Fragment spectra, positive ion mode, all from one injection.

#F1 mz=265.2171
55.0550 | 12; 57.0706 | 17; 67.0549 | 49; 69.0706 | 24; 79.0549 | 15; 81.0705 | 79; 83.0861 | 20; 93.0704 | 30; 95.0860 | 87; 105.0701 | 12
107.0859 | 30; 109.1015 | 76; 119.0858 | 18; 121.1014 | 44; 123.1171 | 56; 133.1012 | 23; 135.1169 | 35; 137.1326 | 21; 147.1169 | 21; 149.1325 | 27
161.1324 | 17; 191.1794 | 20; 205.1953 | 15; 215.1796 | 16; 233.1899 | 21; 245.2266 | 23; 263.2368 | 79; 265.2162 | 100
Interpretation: The ion is C17H29O2+. (p = 1.00). Retention time: 11.3 min.

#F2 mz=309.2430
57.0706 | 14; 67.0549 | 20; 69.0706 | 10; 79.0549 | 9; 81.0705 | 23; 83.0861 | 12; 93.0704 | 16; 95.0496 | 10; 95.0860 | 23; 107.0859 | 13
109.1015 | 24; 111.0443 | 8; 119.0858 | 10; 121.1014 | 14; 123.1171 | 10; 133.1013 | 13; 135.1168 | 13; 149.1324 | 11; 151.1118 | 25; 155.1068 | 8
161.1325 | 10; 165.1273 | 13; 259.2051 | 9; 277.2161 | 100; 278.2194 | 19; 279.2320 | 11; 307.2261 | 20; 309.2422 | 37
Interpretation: The ion is C19H33O3+. (p = 1.00). Retention time: 11.3 min.

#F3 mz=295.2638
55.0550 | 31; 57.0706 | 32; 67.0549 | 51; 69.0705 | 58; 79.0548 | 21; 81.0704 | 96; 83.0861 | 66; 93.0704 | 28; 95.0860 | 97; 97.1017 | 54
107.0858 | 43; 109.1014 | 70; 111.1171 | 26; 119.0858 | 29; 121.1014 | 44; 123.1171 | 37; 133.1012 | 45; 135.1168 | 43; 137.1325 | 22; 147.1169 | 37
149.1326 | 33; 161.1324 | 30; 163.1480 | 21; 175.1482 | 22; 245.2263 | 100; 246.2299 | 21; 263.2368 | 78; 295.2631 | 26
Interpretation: Fragments: 245.2263 C18H29+, 95.0860 C7H11+. The ion is C19H35O2+. Class: Fatty Acyls. (p = 1.00). Retention time: 11.4 min.

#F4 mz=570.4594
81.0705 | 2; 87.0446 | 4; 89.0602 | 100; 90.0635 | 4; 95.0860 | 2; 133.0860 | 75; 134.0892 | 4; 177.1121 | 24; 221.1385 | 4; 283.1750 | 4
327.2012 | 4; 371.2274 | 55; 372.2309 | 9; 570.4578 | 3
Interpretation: Main product ions: 371.2274 C16H35O9+, 177.1121 C8H17O4+, 133.0860 C6H13O3+, 89.0602 C4H9O2+. Ion C29H64NO9+, likely [M+NH4]+ of C29H60O9; structure open. Class: Organooxygen compounds. (p = 0.96). Retention time: 11.3 min.
Possible structures for C29H60O9 [M+NH4]+ (probability): CCCCCCCCCCCC(C)OCCOCCOCCOCCOCCOCCOCCOCCO, p=26%; CCCCCCCCCCCCCOCCOCCOCCOCCOCCOCCOCCOCCO, p=14%; CCCCCCCCCCC(CC)OCCOCCOCCOCCOCCOCCOCCOCCO (in silico), p=4%; CCCCCCC(CCCCCC)OCCOCCOCCOCCOCCOCCOCCOCCO (in silico), p=3%; other, p=53%

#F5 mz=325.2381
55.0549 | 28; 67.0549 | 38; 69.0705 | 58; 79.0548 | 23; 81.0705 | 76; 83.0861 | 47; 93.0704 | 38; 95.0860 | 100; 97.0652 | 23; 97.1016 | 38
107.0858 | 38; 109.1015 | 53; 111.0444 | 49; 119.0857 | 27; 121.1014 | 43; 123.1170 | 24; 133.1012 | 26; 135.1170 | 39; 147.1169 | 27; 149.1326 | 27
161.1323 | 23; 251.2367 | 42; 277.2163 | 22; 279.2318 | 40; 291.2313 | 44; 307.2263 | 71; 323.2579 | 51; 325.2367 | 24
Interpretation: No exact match. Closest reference: FA 18:1;O2 ([M+H-H2O]+ 297.2424), shifted by +27.9949 (+CO). (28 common, 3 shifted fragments) Ion formula C19H33O4+. The scaffold is a hypothesis. Retention time: 11.3 min.

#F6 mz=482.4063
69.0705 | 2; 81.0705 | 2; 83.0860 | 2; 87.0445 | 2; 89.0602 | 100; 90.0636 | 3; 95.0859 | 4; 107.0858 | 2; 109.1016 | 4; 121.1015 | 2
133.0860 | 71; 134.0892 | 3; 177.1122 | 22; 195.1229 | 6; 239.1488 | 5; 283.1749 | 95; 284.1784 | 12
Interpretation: Fragments: 283.1749 C12H27O7+, 195.1229 C8H19O5+. Ion C25H56NO7+, likely [M+NH4]+ of C25H52O7; structure open. (p = 0.91). Retention time: 11.3 min.
Possible structures for C25H52O7 [M+NH4]+ (probability): CCCCCCCCCCCCCOCCOCCOCCOCCOCCOCCO, p=28%; CCCCCCCCCCCC(C)OCCOCCOCCOCCOCCOCCO (in silico), p=6%; other, p=66%

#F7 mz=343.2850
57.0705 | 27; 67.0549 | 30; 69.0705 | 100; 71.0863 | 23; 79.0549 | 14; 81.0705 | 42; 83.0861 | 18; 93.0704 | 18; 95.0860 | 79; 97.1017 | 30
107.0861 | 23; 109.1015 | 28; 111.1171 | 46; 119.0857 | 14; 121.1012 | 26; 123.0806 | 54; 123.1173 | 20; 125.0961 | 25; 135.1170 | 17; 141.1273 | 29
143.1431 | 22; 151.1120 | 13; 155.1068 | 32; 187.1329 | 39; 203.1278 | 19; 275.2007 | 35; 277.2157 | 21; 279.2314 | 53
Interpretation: Ion C20H39O4+, likely [M+H]+ of C20H38O4; structure open. (p = 0.86). Retention time: 11.4 min.

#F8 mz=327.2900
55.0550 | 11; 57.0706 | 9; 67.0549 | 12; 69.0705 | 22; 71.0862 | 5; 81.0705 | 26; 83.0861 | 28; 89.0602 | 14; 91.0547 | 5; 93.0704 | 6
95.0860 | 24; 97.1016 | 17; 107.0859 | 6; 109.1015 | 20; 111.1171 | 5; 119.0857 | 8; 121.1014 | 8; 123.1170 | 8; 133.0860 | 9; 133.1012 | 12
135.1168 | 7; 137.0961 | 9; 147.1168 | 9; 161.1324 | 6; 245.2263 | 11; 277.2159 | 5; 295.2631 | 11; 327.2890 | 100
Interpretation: Fragments: 109.1015 C8H13+, 97.1016 C7H13+, 95.0860 C7H11+, 83.0861 C6H11+, 81.0705 C6H9+, 69.0705 C5H9+. The ion is C20H39O3+. (p = 0.99). Retention time: 11.4 min.

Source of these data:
Listed for the study as a whole: Synechococcus, environmental samples
Instrument: Q Exactive HF-X
Preparation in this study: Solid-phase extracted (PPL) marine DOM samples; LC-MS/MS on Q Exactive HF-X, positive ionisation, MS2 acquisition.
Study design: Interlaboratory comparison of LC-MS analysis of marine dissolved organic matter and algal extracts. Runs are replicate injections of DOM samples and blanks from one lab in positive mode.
Method: positive mode, MS2, Q Exactive HF-X
Title: DOM Interlab-LCMS 2021 - lab 18
Keywords: DOM, Interlab LCMS
